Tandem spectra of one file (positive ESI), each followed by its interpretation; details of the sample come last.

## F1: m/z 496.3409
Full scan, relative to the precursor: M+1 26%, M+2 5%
184.0738 100 C5H15NO4P+
104.1076 75 C5H14NO+
86.0971 9 C5H12N+
478.3302 6 C24H49NO6P+
496.3413 6 C24H51NO7P+ (precursor)
313.2742 3
60.0817 3
Result: Lipid: LPC 16:0 (C24H50NO7P, [M+H]+). Branching and the place of the chain on the backbone are not determined. Retention time: 3.4 min. Collision energy 27.5.

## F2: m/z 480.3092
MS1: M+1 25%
339.2900 100 C21H39O3+
62.0609 16 C2H8NO+
96.9633 13
308.2953 12 C20H38NO+
133.0864 10 C6H13O3+
89.0604 9 C4H9O2+
69.0707 8 C5H9+
104.1076 8
57.0707 8 C4H9+
83.0862 7 C6H11+
155.0110 6 C3H8O5P+
87.0446 6 C4H7O2+
339.3108 5
299.0629 5
81.0707 5 C6H9+
173.0215 5 C3H10O6P+
86.0971 4
164.9206 4
Result: Lipid: LPE 18:1 (C23H46NO7P, [M+H]+). Retention time: 3.6 min. Collision energy 27.5.

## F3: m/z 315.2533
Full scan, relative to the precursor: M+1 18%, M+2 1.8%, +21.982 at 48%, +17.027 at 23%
139.1120 100 C9H15O+
203.1282 91 C10H19O4+
121.1016 47 C9H13+
81.0706 16 C6H9+
149.0965 15 C10H13O+
157.1227 12 C9H17O2+ from *CCCCC(=O)OCCCC
245.1753 9
111.1174 9 C8H15+
259.1913 9 C14H27O4+ from *OC(=O)CCCCCCCCC(=O)OCCCC
167.1071 8 C10H15O2+
185.1175 8 C10H17O3+
107.0860 6 C8H11+
69.0707 6 C5H9+
263.1858 6
97.1017 5 C7H13+
95.0861 5 C7H11+
97.0655 5 C6H9O+
131.0860 5 C10H11+
Result: [M+H]+, C18H34O4, CCCCOC(=O)CCCCCCCCC(=O)OCCCC, Dibutyl sebacate [level 2]. Retention time: 3.6 min. Collision energy 27.5.

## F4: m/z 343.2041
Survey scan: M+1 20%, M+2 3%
287.1412 100 C14H24O4P+
259.1099 100 C12H20O4P+
175.0159 92 C6H8O4P+
203.0472 72 C8H12O4P+
231.0785 71 C10H16O4P+
240.2326 41
57.0708 29 C4H9+
291.1360 21
235.0734 21
319.1675 20
65.9173 9
263.1047 7
343.2045 5 C18H32O4P+ (precursor)
96.9630 3
282.2796 3
Result: C18H32O4P+; most likely C18H31O4P as [M+H]+. No structure assigned. Retention time: 2.7 min. Collision energy 27.5.
Possible structures for C18H31O4P [M+H]+ (probability): (2,4-ditert-butylphenyl) diethyl phosphate, CCOP(=O)(OCC)Oc1ccc(C(C)(C)C)cc1C(C)(C)C (0.33); 2,6-ditert-butyl-4-diethoxyphosphorylphenol, CCOP(=O)(OCC)c1cc(C(C)(C)C)c(O)c(C(C)(C)C)c1 (0.13); other (0.54)

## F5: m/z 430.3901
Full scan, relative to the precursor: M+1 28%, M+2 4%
297.2794 100 C19H37O2+
174.1492 45 C9H20NO2+
430.3900 43 C25H52NO4+ (precursor)
294.8790 10
311.2951 9 C20H39O2+
156.1385 9 C9H18NO+
57.0708 7 C4H9+
158.9643 7
71.0863 7 C5H11+
90.9772 7
98.0971 5 C6H12N+
85.1018 5 C6H13+
83.0862 5 C6H11+
164.9210 5
96.9637 4
95.0862 4
116.1076 4
81.0706 3
Result: C25H52NO4+; most likely C25H51NO4 as [M+H]+. No structure assigned. Retention time: 3.4 min. Collision energy 27.5.
Possible structures for C25H51NO4 [M+H]+ (probability): CCCCCCCCCCCCCCCC(=O)OC(C)CN(CC(C)O)CC(C)O (in silico) (0.13); other (0.87)

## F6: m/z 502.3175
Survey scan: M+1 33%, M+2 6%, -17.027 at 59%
133.1016 100 C10H13+
149.0965 31 C10H13O+
171.1019 23 C9H15O3+
153.0913 13 C9H13O2+
111.0810 12
189.1125 12 C9H17O4+
85.0655 11 C5H9O+
127.0758 6
109.0653 5 C7H9O+
91.0549 4 C7H7+
85.0291 3
147.0807 3 C10H11O+
69.0343 3
57.0708 3
81.0706 3
69.0706 3
129.0914 3
Result: [M+NH4]+ of C29H40O6; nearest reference CCCc1ccc(C2OC(C(O)CO)C3OC(c4ccc(CCC)cc4)OC(CCC)C3O2)cc1, or a close isomer. Retention time: 3.1 min. Collision energy 27.5.

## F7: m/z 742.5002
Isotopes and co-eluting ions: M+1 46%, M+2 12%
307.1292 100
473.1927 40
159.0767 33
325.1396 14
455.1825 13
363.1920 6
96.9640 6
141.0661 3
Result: Unknown. Retention time: 3.6 min. Collision energy 27.5.

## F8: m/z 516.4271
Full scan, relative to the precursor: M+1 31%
133.1015 100 C10H13+
355.2848 42 C21H39O4+
149.0964 29 C10H13O+
171.1019 27 C9H15O3+
127.1122 27 C8H15O+
327.2533 21 C19H35O4+
57.0708 20 C4H9+
189.1126 16 C9H17O4+
153.0914 13 C9H13O2+
111.0810 10 C7H11O+
85.0654 9 C5H9O+
145.1227 9 C8H17O2+
127.0759 8 C7H11O2+
95.0861 7 C7H11+
155.1432 7 C10H19O+
158.9645 6
71.0863 5 C5H11+
81.0706 5 C6H9+
Result: The ion is C29H58NO6+. Retention time: 3.1 min. Collision energy 27.5.

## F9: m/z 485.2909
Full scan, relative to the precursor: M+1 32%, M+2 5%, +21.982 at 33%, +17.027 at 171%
133.1015 100 C10H13+
91.0549 8 C7H7+
149.0965 4 C10H13O+
Result: Level 3: C29H40O6 | [M+H]+ | CCCc1ccc(C2OC(C(O)CO)C3OC(c4ccc(CCC)cc4)OC(CCC)C3O2)cc1 or isomer. Retention time: 3.1 min. Collision energy 27.5.

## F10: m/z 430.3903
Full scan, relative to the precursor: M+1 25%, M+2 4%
174.1493 100 C9H20NO2+
297.2794 98 C19H37O2+
430.3900 59 C25H52NO4+ (precursor)
156.1387 23 C9H18NO+
98.0970 10 C6H12N+
158.9644 9
311.2950 8 C20H39O2+
116.1075 8 C6H14NO+
57.0708 8 C4H9+
71.0863 7 C5H11+
294.8789 6
90.9773 6
95.0861 5 C7H11+
83.0862 4 C6H11+
226.9515 4
164.9208 4
85.1019 4
412.3795 3
Result: C25H52NO4+; most likely C25H51NO4 as [M+H]+. No structure assigned. Class: Fatty Acyls. Retention time: 3.7 min. Collision energy 27.5.
Possible structures for C25H51NO4 [M+H]+ (probability): CCCCCCCCCCCCCCCC(=O)OC(C)CN(CC(C)O)CC(C)O (in silico) (0.19); other (0.81)

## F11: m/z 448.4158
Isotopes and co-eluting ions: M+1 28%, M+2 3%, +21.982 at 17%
219.1748 100 C15H23O+
230.2483 31 C14H32NO+
89.0604 9
133.0863 7
Result: The ion is C29H54NO2+. Retention time: 2.8 min. Collision energy 27.5.

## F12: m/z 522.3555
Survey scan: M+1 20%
184.0738 100 C5H15NO4P+
104.1076 66 C5H14NO+
86.0971 9 C5H12N+
504.3461 6 C26H51NO6P+
522.3571 4 C26H53NO7P+ (precursor)
Result: Lipid: LPC 18:1 (C26H52NO7P, [M+H]+). Double-bond position and branching are not determined. Retention time: 3.5 min. Collision energy 27.5.

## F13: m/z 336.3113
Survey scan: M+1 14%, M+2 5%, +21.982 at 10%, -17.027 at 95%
151.0968 100 C6H15O4+
89.0604 98
57.0708 61 C4H9+
85.1019 56 C6H13+
71.0864 48 C5H11+
107.0709 31 C4H11O3+
133.0863 31
80.9486 30
96.9636 22
149.1174 17 C7H17O3+
123.1174 16 C9H15+
59.0499 13 C3H7O+
121.1017 9 C9H13+
107.9675 8
102.0458 8
164.9210 7
90.9772 7
69.0707 7 C5H9+
Result: [M+NH4]+ of C18H38O4: Triethylene Glycol Monododecyl Ether, CCCCCCCCCCCCOCCOCCOCCO, or an isomer much like it. Retention time: 2.6 min. Collision energy 27.5.
Possible structures for C18H38O4 [M+NH4]+ (probability): Triethylene Glycol Monododecyl Ether, CCCCCCCCCCCCOCCOCCOCCO (0.43); other (0.57)

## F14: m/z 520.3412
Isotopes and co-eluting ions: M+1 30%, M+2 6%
184.0737 100 C5H15NO4P+
104.1075 63 C5H14NO+
86.0971 10 C5H12N+
502.3302 5 C26H49NO6P+
520.3412 4 C26H51NO7P+ (precursor)
Result: Fragments are those of a lysophosphatidylcholine. Mass fits LPC 18:2, C26H50NO7P, as [M+H]+. The chain is known only by its carbons and double bonds. Retention time: 2.6 min. Collision energy 27.5.

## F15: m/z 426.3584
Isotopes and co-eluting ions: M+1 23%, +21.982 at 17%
85.0291 100 C4H5O2+
426.3586 32 C25H48NO4+ (precursor)
60.0817 15 C3H10N+
145.0863 8 C7H13O3+
164.9209 8
306.8518 6
89.0604 6
222.8790 4
57.0707 4
367.2847 4
358.1499 3
133.0865 3
144.1022 3
90.9773 3
Result: CAR 18:1, C25H47NO4, [M+H]+; acylcarnitine by its class-specific fragments. Double-bond position and branching are not determined. Retention time: 3.1 min. Collision energy 27.5.

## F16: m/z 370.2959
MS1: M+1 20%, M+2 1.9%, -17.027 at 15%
121.0653 100 C8H9O+
165.0914 99 C10H13O2+
71.0863 77 C5H11+
227.1282 72 C12H19O4+
89.0604 51
85.1019 45 C6H13+
133.0863 44
57.0708 39 C4H9+
328.0821 17
139.0757 17 C8H11O2+
164.9209 15
96.9650 9
149.1176 7 C7H17O3+
209.1176 6
69.0707 6 C5H9+
147.0808 6 C10H11O+
107.0708 5 C4H11O3+
80.9488 5
Result: C21H40NO4+; most likely C21H36O4 as [M+NH4]+. No structure assigned. Retention time: 2.6 min. Collision energy 27.5.
Possible structures for C21H36O4 [M+NH4]+ (probability): CCCCCCC(C)(C)c1ccc(OCCOCCOCCO)cc1 (0.30); other (0.70)

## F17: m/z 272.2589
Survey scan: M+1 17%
272.2589 100 C16H34NO2+ (precursor)
104.0712 18 C4H10NO2+
230.2483 13 C14H32NO+
58.0660 9 C3H8N+
254.2484 7 C16H32NO+
96.9634 4
57.0709 4 C4H9+
212.2376 3 C14H30N+
90.9773 3
71.0863 3 C5H11+
85.1017 2 C6H13+
121.0651 2
212.1651 1
95.0862 1 C7H11+
87.0447 1 C4H7O2+
122.0684 1
62.0609 1 C2H8NO+
195.1384 1
Result: The ion is C16H34NO2+. Retention time: 2.6 min. Collision energy 27.5.
Possible structures for C16H33NO2 [M+H]+ (probability): N-dodecyl-N-(2-hydroxyethyl)acetamide, CCCCCCCCCCCCN(CCO)C(C)=O (0.07); 2-(Dodecyldimethylammonio)acetate, CCCCCCCCCCCC[N+](C)(C)CC(=O)[O-] (0.06); other (0.87)

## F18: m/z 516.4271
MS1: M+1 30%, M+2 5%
355.2852 100 C21H39O4+
327.2533 58 C19H35O4+
127.1122 47 C8H15O+
57.0708 45 C4H9+
145.1226 18 C8H17O2+
155.1433 18 C10H19O+
89.0603 18
85.1019 15 C6H13+
96.9624 15
133.0864 14
71.0863 14 C5H11+
109.1018 14 C8H13+
104.1075 12
95.0861 11 C7H11+
165.0912 9 C10H13O2+
81.0706 8 C6H9+
96.9658 8
67.0550 7 C5H7+
Result: The ion is C29H58NO6+. Retention time: 2.7 min. Collision energy 27.5.

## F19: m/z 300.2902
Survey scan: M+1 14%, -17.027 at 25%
300.2902 100 C18H38NO2+ (precursor)
164.9208 34
104.0712 21 C4H10NO2+
62.0609 19 C2H8NO+
283.2638 11 C18H35O2+
89.0604 9
133.0863 7
58.0660 7 C3H8N+
57.0707 6 C4H9+
71.0862 6 C5H11+
123.1172 3 C9H15+
180.8947 3
95.0862 3 C7H11+
81.0706 3 C6H9+
85.1018 3 C6H13+
96.9652 3
282.2796 2 C18H36NO+
96.9621 2
Result: Lipid: NAE 16:0 (C18H37NO2, [M+H]+). Retention time: 3.3 min. Collision energy 27.5.

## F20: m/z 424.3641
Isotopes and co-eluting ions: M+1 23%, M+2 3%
133.0863 100
89.0604 99
239.1493 40 C10H23O6+
149.1175 17 C7H17O3+
177.1125 15
195.1231 10 C8H19O5+
151.0968 8 C6H15O4+
107.0708 8 C4H11O3+
90.9773 6
220.9351 5
87.0811 5 C5H11O+
121.1228 3
Result: [M+NH4]+ of C22H46O6: Laureth-5, CCCCCCCCCCCCOCCOCCOCCOCCOCCO, or an isomer much like it. Retention time: 2.9 min. Collision energy 27.5.
Possible structures for C22H46O6 [M+NH4]+ (probability): Laureth-5, CCCCCCCCCCCCOCCOCCOCCOCCOCCO (0.31); CCCCCCCCCCC(C)OCCOCCOCCOCCOCCO (0.11); other (0.58)

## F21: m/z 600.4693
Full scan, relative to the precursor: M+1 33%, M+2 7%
89.0604 100 C4H9O2+
133.0863 65 C6H13O3+
71.0864 32 C5H11+
57.0708 27 C4H9+
85.1019 24 C6H13+
149.1176 22
177.1126 14 C8H17O4+
73.0656 8 C4H9O+
117.0915 8 C6H13O2+
87.0448 7 C4H7O2+
99.1175 7 C7H15+
107.0708 6 C4H11O3+
87.0812 6
69.0708 6 C5H9+
96.9647 4
97.1019 4 C7H13+
121.1228 4
169.1957 3 C12H25+
Result: Level 2: Polidocanol | C30H62O10 | [M+NH4]+ | CCCCCCCCCCCCOCCOCCOCCOCCOCCOCCOCCOCCOCCO Chain, branch and double-bond positions are not determined. Retention time: 2.9 min. Collision energy 27.5.

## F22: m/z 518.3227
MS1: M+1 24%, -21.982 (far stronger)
104.1076 100 C5H14NO+
459.2492 90 C21H41NaO7P+
146.9820 21 C2H5NaO4P+
86.0971 17 C5H12N+
313.2743 13 C19H37O3+
96.9649 4
51.0277 4
Result: LPC 16:0, C24H50NO7P, [M+Na]+ (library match). Retention time: 3.3 min. Collision energy 27.5.

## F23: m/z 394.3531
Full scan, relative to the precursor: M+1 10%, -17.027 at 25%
89.0604 100
195.1231 84 C8H19O5+
133.0863 75
107.0708 22 C4H11O3+
151.0967 16 C6H15O4+
149.1176 15 C7H17O3+
177.1124 12
71.0864 7 C5H11+
57.0708 6 C4H9+
96.9632 5
85.1018 4 C6H13+
87.0811 4 C5H11O+
167.1282 4
69.0706 3
Result: C21H48NO5+; most likely C21H44O5 as [M+NH4]+. No structure assigned. Retention time: 3.5 min. Collision energy 27.5.
Possible structures for C21H44O5 [M+NH4]+ (probability): 2-[2-[2-(2-tridecoxyethoxy)ethoxy]ethoxy]ethanol, CCCCCCCCCCCCCOCCOCCOCCOCCO (0.09); 2-[2-[2-(2-tridecan-7-yloxyethoxy)ethoxy]ethoxy]ethanol, CCCCCCC(CCCCCC)OCCOCCOCCOCCO (0.06); CCCCCCCCCCCC(C)OCCOCCOCCOCCO (in silico) (0.04); other (0.81)

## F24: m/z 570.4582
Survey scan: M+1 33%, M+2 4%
89.0604 100 C4H9O2+
133.0863 97 C6H13O3+
177.1125 21 C8H17O4+
149.1175 19 C7H17O3+
107.0708 10 C4H11O3+
87.0447 5 C4H7O2+
87.0811 4 C5H11O+
371.2285 4 C16H35O9+
121.1228 4
66.0830 3
71.0863 3 C5H11+
130.0865 3
Result: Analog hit: Polidocanol | CCCCCCCCCCCCOCCOCCOCCOCCOCCOCCOCCOCCOCCO | [M+NH4]+ | delta -30.0106 | -CH2O. 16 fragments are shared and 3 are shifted. Formula C29H60O9, [M+NH4]+. The link is tentative. Retention time: 3.2 min. Collision energy 27.5.

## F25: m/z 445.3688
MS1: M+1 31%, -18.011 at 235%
165.0914 100 C10H13O2+
69.0707 23 C5H9+
205.1227 17 C13H17O2+
83.0863 16 C6H11+
191.1070 11 C12H15O2+
97.1018 10 C7H13+
203.1071 10 C13H15O2+
149.0965 8 C10H13O+
81.0706 8 C6H9+
57.0708 8 C4H9+
231.1383 8 C15H19O2+
111.1173 8 C8H15+
163.1120 8 C11H15O+
177.0913 7 C11H13O2+
71.0864 6 C5H11+
95.0862 6 C7H11+
427.3582 6 C29H47O2+
109.1017 4 C8H13+
Result: The ion is C29H49O3+. Retention time: 3.8 min. Collision energy 27.5.

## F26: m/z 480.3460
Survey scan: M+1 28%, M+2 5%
104.1076 100 C5H14NO+
480.3459 61 C24H51NO6P+ (precursor)
86.0971 37 C5H12N+
184.0737 35 C5H15NO4P+
240.1000 22 C8H19NO5P+
181.0264 21 C5H10O5P+
125.0003 11 C2H6O4P+
60.0816 5 C3H10N+
Result: The ion is C24H51NO6P+. Retention time: 3.7 min. Collision energy 27.5.

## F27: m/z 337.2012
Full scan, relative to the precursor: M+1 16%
149.0965 100 C10H13O+
111.0810 34 C7H11O+
133.1015 26 C10H13+
153.0913 18 C9H13O2+
85.0655 18 C5H9O+
109.0654 17 C7H9O+
81.0706 16 C6H9+
80.9486 13
96.9647 13
57.0707 12 C4H9+
171.1020 12 C9H15O3+
127.0760 11 C7H11O2+
69.0706 11 C5H9+
69.0344 10 C4H5O+
71.0500 10 C4H7O+
85.0291 9 C4H5O2+
67.0550 9 C5H7+
209.1542 9 C13H21O2+
Result: C19H29O5+; most likely C19H28O5 as [M+H]+. No structure assigned. Retention time: 3.2 min. Collision energy 27.5.

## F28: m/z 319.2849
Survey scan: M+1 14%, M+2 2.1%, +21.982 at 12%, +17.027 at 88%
89.0604 100
57.0708 46 C4H9+
71.0864 42 C5H11+
85.1019 25 C6H13+
151.0968 19 C6H15O4+
107.0708 17 C4H11O3+
149.1175 16
133.0863 15
87.0811 10
69.0707 9
121.1228 4
66.0854 3
130.0868 3
Result: Neutral formula C18H38O4 ([M+H]+); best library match Triethylene Glycol Monododecyl Ether, SMILES C(CCC)CCCCCCCCOCCOCCOCCO. Chain isomers are possible. Retention time: 3.4 min. Collision energy 27.5.

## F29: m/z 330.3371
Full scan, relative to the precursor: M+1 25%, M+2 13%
330.3372 100 C20H44NO2+ (precursor)
312.3265 3 C20H42NO+
106.0868 2 C4H12NO2+
88.0763 1 C4H10NO+
96.9633 1
98.9848 1
Result: The ion is C20H44NO2+. Retention time: 2.6 min. Collision energy 27.5.
Possible structures (probability): eicosanoate, CCCCCCCCCCCCCCCCCCCC(=O)O as [M+NH4]+ (0.30); 2-[hexadecyl(2-hydroxyethyl)amino]ethanol, CCCCCCCCCCCCCCCCN(CCO)CCO as [M+H]+ (0.06); other (0.64)

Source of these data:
Organism: Homo sapiens
Instrument: Thermo Q Exactive Orbitrap
Preparation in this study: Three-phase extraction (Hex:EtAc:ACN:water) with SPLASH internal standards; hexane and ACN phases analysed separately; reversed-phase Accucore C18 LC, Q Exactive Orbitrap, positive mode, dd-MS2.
Material: adipose tissue
Clinical group: healthy
Extract: acetonitrile phase (polar lipids)
Sample: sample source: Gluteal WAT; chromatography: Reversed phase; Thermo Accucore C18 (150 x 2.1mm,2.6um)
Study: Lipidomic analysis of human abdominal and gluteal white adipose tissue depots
